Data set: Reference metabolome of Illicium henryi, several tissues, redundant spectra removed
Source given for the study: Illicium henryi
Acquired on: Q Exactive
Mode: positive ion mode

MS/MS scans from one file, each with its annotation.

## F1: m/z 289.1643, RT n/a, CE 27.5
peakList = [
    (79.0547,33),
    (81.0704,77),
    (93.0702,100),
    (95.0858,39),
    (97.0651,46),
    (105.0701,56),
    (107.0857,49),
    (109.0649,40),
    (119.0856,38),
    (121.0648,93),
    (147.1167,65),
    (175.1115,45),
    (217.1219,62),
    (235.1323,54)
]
Ion C14H25O6+, likely [M+H]+ of C14H24O6; structure open. (p = 0.94).
Ranked candidates for C14H24O6 [M+H]+: 3,10-dihydroxy-4,9-dimethyldodec-6-enedioic acid, CC(CC=CCC(C)C(O)CC(=O)O)C(O)CC(=O)O: 0.38; other: 0.62
Peak assignments: 235.1323 C14H19O3+ (3 H2O lost); 217.1219 C14H17O2+ (H8O4 lost); 175.1115 C12H15O+ (C2H10O5 lost); 147.1167 C11H15+ (C3H10O6 lost); 121.0648 C8H9O+ (C6H16O5 lost); 119.0856 C9H11+ (C5H14O6 lost); 109.0649 C7H9O+ (C7H16O5 lost); 107.0857 C8H11+ (C6H14O6 lost); 105.0701 C8H9+ (C6H16O6 lost); 97.0651 C6H9O+ (C8H16O5 lost); 95.0858 C7H11+ (C7H14O6 lost); 93.0702 C7H9+ (C7H16O6 lost); 81.0704 C6H9+; 79.0547 C6H7+

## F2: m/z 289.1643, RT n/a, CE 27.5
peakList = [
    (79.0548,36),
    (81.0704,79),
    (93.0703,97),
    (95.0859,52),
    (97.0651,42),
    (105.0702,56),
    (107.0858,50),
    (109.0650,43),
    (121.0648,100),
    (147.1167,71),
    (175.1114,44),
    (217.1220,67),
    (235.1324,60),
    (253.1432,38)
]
Ion C14H25O6+, likely [M+H]+ of C14H24O6; structure open. (p = 0.94).
Ranked candidates for C14H24O6 [M+H]+: 3,10-dihydroxy-4,9-dimethyldodec-6-enedioic acid, CC(CC=CCC(C)C(O)CC(=O)O)C(O)CC(=O)O: 0.38; other: 0.62
Peak assignments: 253.1432 C14H21O4+ (2 H2O lost); 235.1324 C14H19O3+ (3 H2O lost); 217.1220 C14H17O2+ (H8O4 lost); 175.1114 C12H15O+ (C2H10O5 lost); 147.1167 C11H15+ (C3H10O6 lost); 121.0648 C8H9O+ (C6H16O5 lost); 109.0650 C7H9O+ (C7H16O5 lost); 107.0858 C8H11+ (C6H14O6 lost); 105.0702 C8H9+ (C6H16O6 lost); 97.0651 C6H9O+ (C8H16O5 lost); 95.0859 C7H11+ (C7H14O6 lost); 93.0703 C7H9+ (C7H16O6 lost); 81.0704 C6H9+; 79.0548 C6H7+

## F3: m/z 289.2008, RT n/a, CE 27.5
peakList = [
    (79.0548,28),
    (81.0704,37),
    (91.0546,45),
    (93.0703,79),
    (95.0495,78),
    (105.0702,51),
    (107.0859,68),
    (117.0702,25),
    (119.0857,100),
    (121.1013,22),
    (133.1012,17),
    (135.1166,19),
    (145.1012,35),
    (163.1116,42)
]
Ion C15H29O5+, likely [M+H]+ of C15H28O5; structure open. (p = 0.96).
Peak assignments: 145.1012 C11H13+ (C4H16O5 lost); 135.1166 C10H15+ (C5H14O5 lost); 133.1012 C10H13+ (C5H16O5 lost); 121.1013 C9H13+ (C6H16O5 lost); 119.0857 C9H11+ (C6H18O5 lost); 117.0702 C9H9+ (C6H20O5 lost); 107.0859 C8H11+ (C7H18O5 lost); 105.0702 C8H9+ (C7H20O5 lost); 95.0495 C6H7O+ (C9H22O4 lost); 93.0703 C7H9+ (C8H20O5 lost); 91.0546 C7H7+ (C8H22O5 lost); 81.0704 C6H9+; 79.0548 C6H7+

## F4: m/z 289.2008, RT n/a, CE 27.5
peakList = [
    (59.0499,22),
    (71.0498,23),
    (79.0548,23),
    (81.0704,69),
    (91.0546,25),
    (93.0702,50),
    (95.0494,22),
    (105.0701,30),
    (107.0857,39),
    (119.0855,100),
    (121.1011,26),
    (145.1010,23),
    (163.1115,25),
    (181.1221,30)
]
Ion C15H29O5+, likely [M+H]+ of C15H28O5; structure open. (p = 0.95).
Peak assignments: 145.1010 C11H13+ (C4H16O5 lost); 121.1011 C9H13+ (C6H16O5 lost); 119.0855 C9H11+ (C6H18O5 lost); 107.0857 C8H11+ (C7H18O5 lost); 105.0701 C8H9+ (C7H20O5 lost); 95.0494 C6H7O+ (C9H22O4 lost); 93.0702 C7H9+ (C8H20O5 lost); 91.0546 C7H7+ (C8H22O5 lost); 81.0704 C6H9+; 79.0548 C6H7+; 71.0498 C4H7O+; 59.0499 C3H7O+

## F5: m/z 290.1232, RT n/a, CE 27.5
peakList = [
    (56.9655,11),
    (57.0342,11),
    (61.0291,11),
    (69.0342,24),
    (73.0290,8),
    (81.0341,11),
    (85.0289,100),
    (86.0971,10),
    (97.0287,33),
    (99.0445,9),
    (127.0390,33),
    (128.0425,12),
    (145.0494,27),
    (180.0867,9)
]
Composition C12H20NO7+; not identified further. (p = 1.00).
Peak assignments: 180.0867 C6H14NO5+ (C6H6O2 lost); 145.0494 C6H9O4+ (C6H11NO3 lost); 127.0390 C6H7O3+ (C6H13NO4 lost); 99.0445 C5H7O2+ (C7H13NO5 lost); 97.0287 C5H5O2+ (C7H15NO5 lost); 85.0289 C4H5O2+; 81.0341 C5H5O+; 73.0290 C3H5O2+; 69.0342 C4H5O+; 61.0291 C2H5O2+; 57.0342 C3H5O+

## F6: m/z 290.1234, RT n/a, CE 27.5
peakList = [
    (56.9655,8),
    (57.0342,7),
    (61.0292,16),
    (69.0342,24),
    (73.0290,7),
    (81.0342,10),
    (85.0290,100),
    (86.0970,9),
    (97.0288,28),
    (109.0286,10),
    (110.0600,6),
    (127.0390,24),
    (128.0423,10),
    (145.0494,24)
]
Composition C12H20NO7+; not identified further. (p = 1.00).
Peak assignments: 145.0494 C6H9O4+ (C6H11NO3 lost); 127.0390 C6H7O3+ (C6H13NO4 lost); 109.0286 C6H5O2+ (C6H15NO5 lost); 97.0288 C5H5O2+ (C7H15NO5 lost); 85.0290 C4H5O2+; 81.0342 C5H5O+; 73.0290 C3H5O2+; 69.0342 C4H5O+; 61.0292 C2H5O2+; 57.0342 C3H5O+

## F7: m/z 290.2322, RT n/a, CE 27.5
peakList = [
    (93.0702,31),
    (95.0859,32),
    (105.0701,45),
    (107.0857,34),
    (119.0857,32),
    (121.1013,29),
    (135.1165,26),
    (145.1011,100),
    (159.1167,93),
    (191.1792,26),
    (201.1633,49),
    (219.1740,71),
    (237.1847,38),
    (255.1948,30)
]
Tentative composition C15H32NO4+. (p = 0.82).
Peak assignments: 237.1847 C15H25O2+ (2 H2O + NH3 lost); 219.1740 C15H23O+ (H9NO3 lost); 201.1633 C15H21+ (H11NO4 lost); 191.1792 C14H23+ (CH9NO4 lost); 159.1167 C12H15+ (C3H17NO4 lost); 145.1011 C11H13+ (C4H19NO4 lost); 135.1165 C10H15+ (C5H17NO4 lost); 121.1013 C9H13+ (C6H19NO4 lost); 119.0857 C9H11+ (C6H21NO4 lost); 107.0857 C8H11+ (C7H21NO4 lost); 105.0701 C8H9+ (C7H23NO4 lost); 95.0859 C7H11+ (C8H21NO4 lost); 93.0702 C7H9+ (C8H23NO4 lost)

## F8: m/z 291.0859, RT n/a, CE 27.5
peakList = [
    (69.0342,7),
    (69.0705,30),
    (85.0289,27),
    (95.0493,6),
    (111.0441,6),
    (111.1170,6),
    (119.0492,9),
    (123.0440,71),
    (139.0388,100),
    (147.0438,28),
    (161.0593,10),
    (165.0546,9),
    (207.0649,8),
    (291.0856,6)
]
Level 3: C15H14O6 | [M+H]+ | epicatechin or isomer | Oc1cc(O)c2c(c1)OC(c1ccc(O)c(O)c1)C(O)C2 Ambiguous: 3`,4,4`,5,7-Pentahydroxyflavan (Oc1cc(O)c2c(c1)OC(c1ccc(O)c(O)c1)CC2O) fits too. Belongs to Flavonoids.
Peak assignments: 291.0856 precursor; 207.0649 C11H11O4+ (C4H4O2 lost); 165.0546 C9H9O3+ (C6H6O3 lost); 161.0593 C10H9O2+ (C5H6O4 lost); 147.0438 C9H7O2+ (C6H8O4 lost); 139.0388 C7H7O3+ (C8H8O3 lost); 123.0440 C7H7O2+ (C8H8O4 lost); 119.0492 C8H7O+ (C7H8O5 lost); 111.0441 C6H7O2+ (C9H8O4 lost); 95.0493 C6H7O+ (C9H8O5 lost)

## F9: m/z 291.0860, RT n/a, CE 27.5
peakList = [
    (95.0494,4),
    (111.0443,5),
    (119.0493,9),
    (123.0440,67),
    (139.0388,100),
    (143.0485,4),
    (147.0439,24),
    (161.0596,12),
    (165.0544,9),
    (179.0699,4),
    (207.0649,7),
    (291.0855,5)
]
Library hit: epicatechin; C15H14O6; [M+H]+; Oc1cc(O)c2c(c1)OC(c1ccc(O)c(O)c1)C(O)C2. Alternative with the same formula: 3`,4,4`,5,7-Pentahydroxyflavan (Oc1cc(O)c2c(c1)OC(c1ccc(O)c(O)c1)CC2O). Class: Flavonoids.
Peak assignments: 291.0855 precursor; 207.0649 C11H11O4+ (C4H4O2 lost); 179.0699 C10H11O3+ (C5H4O3 lost); 165.0544 C9H9O3+ (C6H6O3 lost); 161.0596 C10H9O2+ (C5H6O4 lost); 147.0439 C9H7O2+ (C6H8O4 lost); 143.0485 C10H7O+ (C5H8O5 lost); 139.0388 C7H7O3+ (C8H8O3 lost); 123.0440 C7H7O2+ (C8H8O4 lost); 119.0493 C8H7O+ (C7H8O5 lost); 111.0443 C6H7O2+ (C9H8O4 lost); 95.0494 C6H7O+ (C9H8O5 lost)

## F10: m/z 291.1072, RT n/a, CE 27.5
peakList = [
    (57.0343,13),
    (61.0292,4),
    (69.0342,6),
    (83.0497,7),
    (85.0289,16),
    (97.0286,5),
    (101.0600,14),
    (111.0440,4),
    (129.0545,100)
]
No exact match. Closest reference: 2-methyl-3-[(2S,3R,4S,5S,6R)-3,4,5-trihydroxy-6-(hydroxymethyl)oxan-2-yl]oxypyran-4-one, Cc1occc(=O)c1OC1OC(CO)C(O)C(O)C1O ([M+H]+ 289.0918), shifted by +2.0157 (+H2). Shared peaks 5, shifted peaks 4. Formula C12H18O8, [M+H]+. Treat the relationship as a lead only.
Peak assignments: 129.0545 C6H9O3+ (C6H10O5 lost); 111.0440 C6H7O2+ (C6H12O6 lost); 97.0286 C5H5O2+ (C7H14O6 lost); 85.0289 C4H5O2+; 83.0497 C5H7O+; 69.0342 C4H5O+; 61.0292 C2H5O2+; 57.0343 C3H5O+

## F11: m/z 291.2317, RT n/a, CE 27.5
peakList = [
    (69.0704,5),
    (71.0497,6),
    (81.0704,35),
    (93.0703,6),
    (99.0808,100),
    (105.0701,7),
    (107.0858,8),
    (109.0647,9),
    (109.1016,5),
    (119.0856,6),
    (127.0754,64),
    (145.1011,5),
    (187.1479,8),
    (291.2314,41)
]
Composition C19H31O2+; not identified further. (p = 1.00).
Peak assignments: 291.2314 precursor; 187.1479 C14H19+ (C5H12O2 lost); 145.1011 C11H13+ (C8H18O2 lost); 127.0754 C7H11O2+ (C12H20 lost); 119.0856 C9H11+ (C10H20O2 lost); 109.1016 C8H13+ (C11H18O2 lost); 109.0647 C7H9O+ (C12H22O lost); 107.0858 C8H11+ (C11H20O2 lost); 105.0701 C8H9+ (C11H22O2 lost); 99.0808 C6H11O+ (C13H20O lost); 93.0703 C7H9+ (C12H22O2 lost); 81.0704 C6H9+; 71.0497 C4H7O+; 69.0704 C5H9+

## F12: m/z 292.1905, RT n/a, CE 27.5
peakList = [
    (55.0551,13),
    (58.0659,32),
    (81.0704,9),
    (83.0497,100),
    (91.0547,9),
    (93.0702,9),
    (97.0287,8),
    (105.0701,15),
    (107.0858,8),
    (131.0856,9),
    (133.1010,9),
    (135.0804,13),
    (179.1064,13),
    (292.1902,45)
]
Composition C17H26NO3+; not identified further. (p = 0.99).
Peak assignments: 292.1902 precursor; 179.1064 C11H15O2+ (C6H11NO lost); 135.0804 C9H11O+ (C8H15NO2 lost); 133.1010 C10H13+ (C7H13NO3 lost); 131.0856 C10H11+ (C7H15NO3 lost); 107.0858 C8H11+ (C9H15NO3 lost); 105.0701 C8H9+ (C9H17NO3 lost); 97.0287 C5H5O2+ (C12H21NO lost); 93.0702 C7H9+ (C10H17NO3 lost); 91.0547 C7H7+; 83.0497 C5H7O+; 81.0704 C6H9+; 58.0659 C3H8N+; 55.0551 C4H7+

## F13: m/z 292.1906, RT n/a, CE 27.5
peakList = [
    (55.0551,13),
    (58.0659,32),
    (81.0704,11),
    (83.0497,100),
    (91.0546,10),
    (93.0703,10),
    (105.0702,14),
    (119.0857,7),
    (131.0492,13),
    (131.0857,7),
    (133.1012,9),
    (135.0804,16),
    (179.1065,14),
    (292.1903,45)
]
Composition C17H26NO3+; not identified further. (p = 0.99).
Peak assignments: 292.1903 precursor; 179.1065 C11H15O2+ (C6H11NO lost); 135.0804 C9H11O+ (C8H15NO2 lost); 133.1012 C10H13+ (C7H13NO3 lost); 131.0857 C10H11+ (C7H15NO3 lost); 131.0492 C9H7O+ (C8H19NO2 lost); 119.0857 C9H11+ (C8H15NO3 lost); 105.0702 C8H9+ (C9H17NO3 lost); 93.0703 C7H9+ (C10H17NO3 lost); 91.0546 C7H7+; 83.0497 C5H7O+; 81.0704 C6H9+; 58.0659 C3H8N+; 55.0551 C4H7+

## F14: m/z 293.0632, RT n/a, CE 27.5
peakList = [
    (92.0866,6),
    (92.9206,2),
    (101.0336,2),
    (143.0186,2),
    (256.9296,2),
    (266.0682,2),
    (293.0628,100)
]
No annotation.

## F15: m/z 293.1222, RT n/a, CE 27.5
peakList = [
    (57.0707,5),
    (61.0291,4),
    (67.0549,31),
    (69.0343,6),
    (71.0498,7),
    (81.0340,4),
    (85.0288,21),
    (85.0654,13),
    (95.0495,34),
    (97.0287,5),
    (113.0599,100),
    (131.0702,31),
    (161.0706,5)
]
Ion C12H21O8+, likely [M+H]+ of C12H20O8; structure open. (p = 0.97).
Ranked candidates for C12H20O8 [M+H]+: CC1(C)COC(=O)C1OC1OC(CO)C(O)C(O)C1O: 0.20; other: 0.80
Peak assignments: 131.0702 C6H11O3+ (C6H10O5 lost); 113.0599 C6H9O2+ (C6H12O6 lost); 97.0287 C5H5O2+ (C7H16O6 lost); 95.0495 C6H7O+ (C6H14O7 lost); 85.0654 C5H9O+; 85.0288 C4H5O2+; 71.0498 C4H7O+; 69.0343 C4H5O+; 67.0549 C5H7+; 57.0707 C4H9+

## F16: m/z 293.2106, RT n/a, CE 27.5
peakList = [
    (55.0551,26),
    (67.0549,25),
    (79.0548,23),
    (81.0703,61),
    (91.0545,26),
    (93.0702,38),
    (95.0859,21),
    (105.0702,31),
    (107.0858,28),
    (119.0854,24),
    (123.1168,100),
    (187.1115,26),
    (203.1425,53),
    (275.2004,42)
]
Composition C18H29O3+; not identified further. (p = 0.99).
Peak assignments: 275.2004 C18H27O2+ (H2O lost); 203.1425 C14H19O+ (C4H10O2 lost); 123.1168 C9H15+ (C9H14O3 lost); 119.0854 C9H11+ (C9H18O3 lost); 107.0858 C8H11+ (C10H18O3 lost); 105.0702 C8H9+ (C10H20O3 lost); 95.0859 C7H11+ (C11H18O3 lost); 93.0702 C7H9+; 91.0545 C7H7+; 81.0703 C6H9+; 79.0548 C6H7+; 67.0549 C5H7+; 55.0551 C4H7+

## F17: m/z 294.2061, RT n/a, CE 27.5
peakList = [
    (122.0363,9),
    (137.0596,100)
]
Composition C17H28NO3+; not identified further. Class: Phenols. (p = 1.00).
Peak assignments: 137.0596 C8H9O2+ (C9H19NO lost)

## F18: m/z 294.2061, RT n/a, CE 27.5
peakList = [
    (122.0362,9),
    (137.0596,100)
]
Composition C17H28NO3+; not identified further. Class: Phenols. (p = 1.00).
Peak assignments: 137.0596 C8H9O2+ (C9H19NO lost)

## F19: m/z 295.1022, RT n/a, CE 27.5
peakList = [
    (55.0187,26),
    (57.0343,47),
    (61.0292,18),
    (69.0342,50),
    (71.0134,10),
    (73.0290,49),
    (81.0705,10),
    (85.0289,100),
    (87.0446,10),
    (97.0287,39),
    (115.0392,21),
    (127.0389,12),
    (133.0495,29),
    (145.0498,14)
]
Composition C11H19O9+; not identified further. (p = 1.00).
Ranked candidates for C11H20O10 [M+H-H2O]+: Vicianose, OC1COC(OCC2OC(O)C(O)C(O)C2O)C(O)C1O: 0.15; O=CC(O)C(O)C(O)COC1OC(CO)C(O)C(O)C1O: 0.03; other: 0.82
Peak assignments: 145.0498 C6H9O4+ (C5H10O5 lost); 133.0495 C5H9O4+ (C6H10O5 lost); 127.0389 C6H7O3+ (C5H12O6 lost); 115.0392 C5H7O3+ (C6H12O6 lost); 97.0287 C5H5O2+ (C6H14O7 lost); 87.0446 C4H7O2+; 85.0289 C4H5O2+; 81.0705 C6H9+; 73.0290 C3H5O2+; 71.0134 C3H3O2+; 69.0342 C4H5O+; 61.0292 C2H5O2+; 57.0343 C3H5O+; 55.0187 C3H3O+

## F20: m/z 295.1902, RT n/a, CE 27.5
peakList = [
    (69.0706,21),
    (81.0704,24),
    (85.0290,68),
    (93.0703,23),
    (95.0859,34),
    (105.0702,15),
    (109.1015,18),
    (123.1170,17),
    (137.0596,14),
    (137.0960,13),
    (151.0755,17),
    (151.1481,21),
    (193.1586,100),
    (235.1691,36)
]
Composition C17H27O4+; not identified further. (p = 0.98).
Peak assignments: 235.1691 C15H23O2+ (C2H4O2 lost); 193.1586 C13H21O+ (C4H6O3 lost); 151.1481 C11H19+ (C6H8O4 lost); 151.0755 C9H11O2+ (C8H16O2 lost); 137.0960 C9H13O+ (C8H14O3 lost); 137.0596 C8H9O2+ (C9H18O2 lost); 123.1170 C9H15+ (C8H12O4 lost); 109.1015 C8H13+ (C9H14O4 lost); 105.0702 C8H9+ (C9H18O4 lost); 95.0859 C7H11+; 93.0703 C7H9+; 85.0290 C4H5O2+; 81.0704 C6H9+; 69.0706 C5H9+

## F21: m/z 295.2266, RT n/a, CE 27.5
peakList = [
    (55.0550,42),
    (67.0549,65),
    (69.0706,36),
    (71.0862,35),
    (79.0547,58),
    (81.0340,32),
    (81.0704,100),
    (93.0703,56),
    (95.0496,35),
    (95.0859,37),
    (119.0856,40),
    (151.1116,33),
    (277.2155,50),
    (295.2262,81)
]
Ion C18H31O3+, likely [M+H]+ of C18H30O3; structure open. (p = 0.73).
Peak assignments: 295.2262 precursor; 151.1116 C10H15O+ (C8H16O2 lost); 119.0856 C9H11+ (C9H20O3 lost); 95.0859 C7H11+; 95.0496 C6H7O+; 93.0703 C7H9+; 81.0704 C6H9+; 81.0340 C5H5O+; 79.0547 C6H7+; 71.0862 C5H11+; 69.0706 C5H9+; 67.0549 C5H7+; 55.0550 C4H7+

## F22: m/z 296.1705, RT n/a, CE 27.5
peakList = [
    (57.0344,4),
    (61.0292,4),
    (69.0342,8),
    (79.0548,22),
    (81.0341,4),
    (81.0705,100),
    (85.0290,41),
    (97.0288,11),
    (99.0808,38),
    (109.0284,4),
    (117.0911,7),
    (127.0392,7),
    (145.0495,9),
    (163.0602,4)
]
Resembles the [M+NH4]+ spectrum of 2-(hydroxymethyl)-6-[4-(hydroxymethyl)-1-propan-2-ylcyclohex-3-en-1-yl]oxyoxane-3,4,5-triol (CC(C)C1(OC2OC(CO)C(O)C(O)C2O)CC=C(CO)CC1, m/z 350.2173); the precursor differs by -C4H6. 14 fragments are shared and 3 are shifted. That gives C12H22O7 ([M+NH4]+). The formula is firmer than the structure.
Peak assignments: 163.0602 C6H11O5+ (C6H15NO2 lost); 145.0495 C6H9O4+ (C6H17NO3 lost); 127.0392 C6H7O3+ (C6H19NO4 lost); 109.0284 C6H5O2+ (C6H21NO5 lost); 99.0808 C6H11O+ (C6H15NO6 lost); 97.0288 C5H5O2+ (C7H21NO5 lost); 85.0290 C4H5O2+; 81.0705 C6H9+; 81.0341 C5H5O+; 79.0548 C6H7+; 69.0342 C4H5O+; 61.0292 C2H5O2+; 57.0344 C3H5O+

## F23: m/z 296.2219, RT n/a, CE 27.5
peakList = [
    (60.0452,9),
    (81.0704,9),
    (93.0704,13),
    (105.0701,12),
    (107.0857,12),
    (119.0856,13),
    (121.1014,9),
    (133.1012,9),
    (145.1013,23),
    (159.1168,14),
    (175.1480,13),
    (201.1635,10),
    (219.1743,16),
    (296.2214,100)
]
Composition C17H30NO3+; not identified further. (p = 0.99).
Peak assignments: 296.2214 precursor; 219.1743 C15H23O+ (C2H7NO2 lost); 201.1635 C15H21+ (C2H9NO3 lost); 175.1480 C13H19+ (C4H11NO3 lost); 159.1168 C12H15+ (C5H15NO3 lost); 145.1013 C11H13+ (C6H17NO3 lost); 133.1012 C10H13+ (C7H17NO3 lost); 121.1014 C9H13+ (C8H17NO3 lost); 119.0856 C9H11+ (C8H19NO3 lost); 107.0857 C8H11+ (C9H19NO3 lost); 105.0701 C8H9+ (C9H21NO3 lost); 93.0704 C7H9+; 81.0704 C6H9+; 60.0452 C2H6NO+

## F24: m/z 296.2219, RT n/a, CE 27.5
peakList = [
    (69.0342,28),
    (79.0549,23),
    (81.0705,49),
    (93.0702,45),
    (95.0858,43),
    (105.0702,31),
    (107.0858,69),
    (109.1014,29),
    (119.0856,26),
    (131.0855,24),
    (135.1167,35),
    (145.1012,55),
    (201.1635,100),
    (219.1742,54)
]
Composition C17H30NO3+; not identified further. (p = 0.99).
Peak assignments: 219.1742 C15H23O+ (C2H7NO2 lost); 201.1635 C15H21+ (C2H9NO3 lost); 145.1012 C11H13+ (C6H17NO3 lost); 135.1167 C10H15+ (C7H15NO3 lost); 131.0855 C10H11+ (C7H19NO3 lost); 119.0856 C9H11+ (C8H19NO3 lost); 109.1014 C8H13+ (C9H17NO3 lost); 107.0858 C8H11+ (C9H19NO3 lost); 105.0702 C8H9+ (C9H21NO3 lost); 95.0858 C7H11+; 93.0702 C7H9+; 81.0705 C6H9+; 79.0549 C6H7+; 69.0342 C4H5O+

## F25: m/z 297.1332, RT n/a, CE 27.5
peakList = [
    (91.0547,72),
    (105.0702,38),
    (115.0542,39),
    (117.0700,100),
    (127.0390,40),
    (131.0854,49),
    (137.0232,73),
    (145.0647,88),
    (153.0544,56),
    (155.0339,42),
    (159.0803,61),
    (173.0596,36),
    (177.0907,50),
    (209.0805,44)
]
Ion C15H21O6+, likely [M+H]+ of C15H20O6; structure open. (p = 0.91).
Peak assignments: 209.0805 C11H13O4+ (C4H8O2 lost); 177.0907 C11H13O2+ (C4H8O4 lost); 159.0803 C11H11O+ (C4H10O5 lost); 155.0339 C7H7O4+ (C8H14O2 lost); 153.0544 C8H9O3+ (C7H12O3 lost); 145.0647 C10H9O+ (C5H12O5 lost); 137.0232 C7H5O3+ (C8H16O3 lost); 131.0854 C10H11+ (C5H10O6 lost); 127.0390 C6H7O3+ (C9H14O3 lost); 117.0700 C9H9+ (C6H12O6 lost); 115.0542 C9H7+ (C6H14O6 lost); 105.0702 C8H9+ (C7H12O6 lost); 91.0547 C7H7+

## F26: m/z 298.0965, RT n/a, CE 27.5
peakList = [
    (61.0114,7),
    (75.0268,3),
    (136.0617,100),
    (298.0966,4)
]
Level 2: 5'-methylthioadenosine | C11H15N5O3S | [M+H]+ | CSCC1OC(n2cnc3c(N)ncnc32)C(O)C1O. Class: Nucleosides, nucleotides, and analogues > 5-deoxyribonucleosides.
Peak assignments: 298.0966 precursor; 136.0617 C5H6N5+ protonated adenine; 75.0268 C3H7S+; 61.0114 C2H5S+

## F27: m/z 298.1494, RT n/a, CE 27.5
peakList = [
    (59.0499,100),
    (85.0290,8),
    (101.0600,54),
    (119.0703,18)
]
Ion C11H24NO8+, likely [M+NH4]+ of C11H20O8; structure open. (p = 0.94).
Peak assignments: 119.0703 C5H11O3+ (C6H13NO5 lost); 101.0600 C5H9O2+ (C6H15NO6 lost); 85.0290 C4H5O2+; 59.0499 C3H7O+

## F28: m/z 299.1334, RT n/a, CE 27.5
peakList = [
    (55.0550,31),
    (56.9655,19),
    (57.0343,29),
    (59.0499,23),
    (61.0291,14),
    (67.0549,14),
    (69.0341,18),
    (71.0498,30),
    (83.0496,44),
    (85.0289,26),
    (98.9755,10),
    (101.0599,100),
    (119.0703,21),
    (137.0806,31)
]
Ion C11H23O9+, likely [M+H]+ of C11H22O9; structure open. (p = 0.95).
Peak assignments: 137.0806 C5H13O4+ (C6H10O5 lost); 119.0703 C5H11O3+ (C6H12O6 lost); 101.0599 C5H9O2+ (C6H14O7 lost); 85.0289 C4H5O2+; 83.0496 C5H7O+; 71.0498 C4H7O+; 69.0341 C4H5O+; 67.0549 C5H7+; 61.0291 C2H5O2+; 59.0499 C3H7O+; 57.0343 C3H5O+; 55.0550 C4H7+

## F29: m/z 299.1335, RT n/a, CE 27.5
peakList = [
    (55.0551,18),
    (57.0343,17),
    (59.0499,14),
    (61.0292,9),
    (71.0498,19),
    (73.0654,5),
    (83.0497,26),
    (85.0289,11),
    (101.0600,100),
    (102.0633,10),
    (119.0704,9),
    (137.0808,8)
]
Ion C11H23O9+, likely [M+H]+ of C11H22O9; structure open. (p = 0.99).
Peak assignments: 137.0808 C5H13O4+ (C6H10O5 lost); 119.0704 C5H11O3+ (C6H12O6 lost); 101.0600 C5H9O2+ (C6H14O7 lost); 85.0289 C4H5O2+; 83.0497 C5H7O+; 73.0654 C4H9O+; 71.0498 C4H7O+; 61.0292 C2H5O2+; 59.0499 C3H7O+; 57.0343 C3H5O+; 55.0551 C4H7+

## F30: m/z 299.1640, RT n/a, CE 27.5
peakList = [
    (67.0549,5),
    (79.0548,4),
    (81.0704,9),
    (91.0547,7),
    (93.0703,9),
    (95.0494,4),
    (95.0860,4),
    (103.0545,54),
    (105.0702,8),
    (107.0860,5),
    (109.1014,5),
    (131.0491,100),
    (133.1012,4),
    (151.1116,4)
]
Composition C19H23O3+; not identified further. (p = 1.00).
Peak assignments: 151.1116 C10H15O+ (C9H8O2 lost); 131.0491 C9H7O+ (C10H16O2 lost); 109.1014 C8H13+ (C11H10O3 lost); 107.0860 C8H11+ (C11H12O3 lost); 105.0702 C8H9+ (C11H14O3 lost); 103.0545 C8H7+ (C11H16O3 lost); 93.0703 C7H9+; 91.0547 C7H7+; 81.0704 C6H9+; 67.0549 C5H7+

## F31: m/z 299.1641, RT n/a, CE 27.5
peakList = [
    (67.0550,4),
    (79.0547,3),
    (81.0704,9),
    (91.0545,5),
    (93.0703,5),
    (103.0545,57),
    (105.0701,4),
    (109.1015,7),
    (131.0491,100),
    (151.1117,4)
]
Composition C19H23O3+; not identified further. (p = 1.00).
Peak assignments: 151.1117 C10H15O+ (C9H8O2 lost); 131.0491 C9H7O+ (C10H16O2 lost); 109.1015 C8H13+ (C11H10O3 lost); 105.0701 C8H9+ (C11H14O3 lost); 103.0545 C8H7+ (C11H16O3 lost); 93.0703 C7H9+; 91.0545 C7H7+; 81.0704 C6H9+; 67.0550 C5H7+

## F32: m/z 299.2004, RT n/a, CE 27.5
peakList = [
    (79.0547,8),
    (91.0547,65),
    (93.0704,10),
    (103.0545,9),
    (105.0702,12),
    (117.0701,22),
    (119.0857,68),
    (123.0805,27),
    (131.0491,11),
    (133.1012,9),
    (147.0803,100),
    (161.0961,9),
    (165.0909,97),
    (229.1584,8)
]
Composition C20H27O2+; not identified further. (p = 0.99).
Peak assignments: 229.1584 C16H21O+ (C4H6O lost); 165.0909 C10H13O2+ (C10H14 lost); 161.0961 C11H13O+ (C9H14O lost); 147.0803 C10H11O+ (C10H16O lost); 133.1012 C10H13+ (C10H14O2 lost); 131.0491 C9H7O+ (C11H20O lost); 123.0805 C8H11O+ (C12H16O lost); 119.0857 C9H11+ (C11H16O2 lost); 117.0701 C9H9+ (C11H18O2 lost); 105.0702 C8H9+ (C12H18O2 lost); 103.0545 C8H7+ (C12H20O2 lost); 93.0704 C7H9+; 91.0547 C7H7+; 79.0547 C6H7+

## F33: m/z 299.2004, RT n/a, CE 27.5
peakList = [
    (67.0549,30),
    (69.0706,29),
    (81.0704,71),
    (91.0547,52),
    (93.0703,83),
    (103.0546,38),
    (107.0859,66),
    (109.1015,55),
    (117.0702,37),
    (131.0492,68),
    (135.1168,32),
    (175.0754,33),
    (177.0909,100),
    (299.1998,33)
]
Composition C20H27O2+; not identified further. (p = 1.00).
Peak assignments: 299.1998 precursor; 177.0909 C11H13O2+ (C9H14 lost); 175.0754 C11H11O2+ (C9H16 lost); 135.1168 C10H15+ (C10H12O2 lost); 131.0492 C9H7O+ (C11H20O lost); 117.0702 C9H9+ (C11H18O2 lost); 109.1015 C8H13+ (C12H14O2 lost); 107.0859 C8H11+ (C12H16O2 lost); 103.0546 C8H7+ (C12H20O2 lost); 93.0703 C7H9+; 91.0547 C7H7+; 81.0704 C6H9+; 69.0706 C5H9+; 67.0549 C5H7+
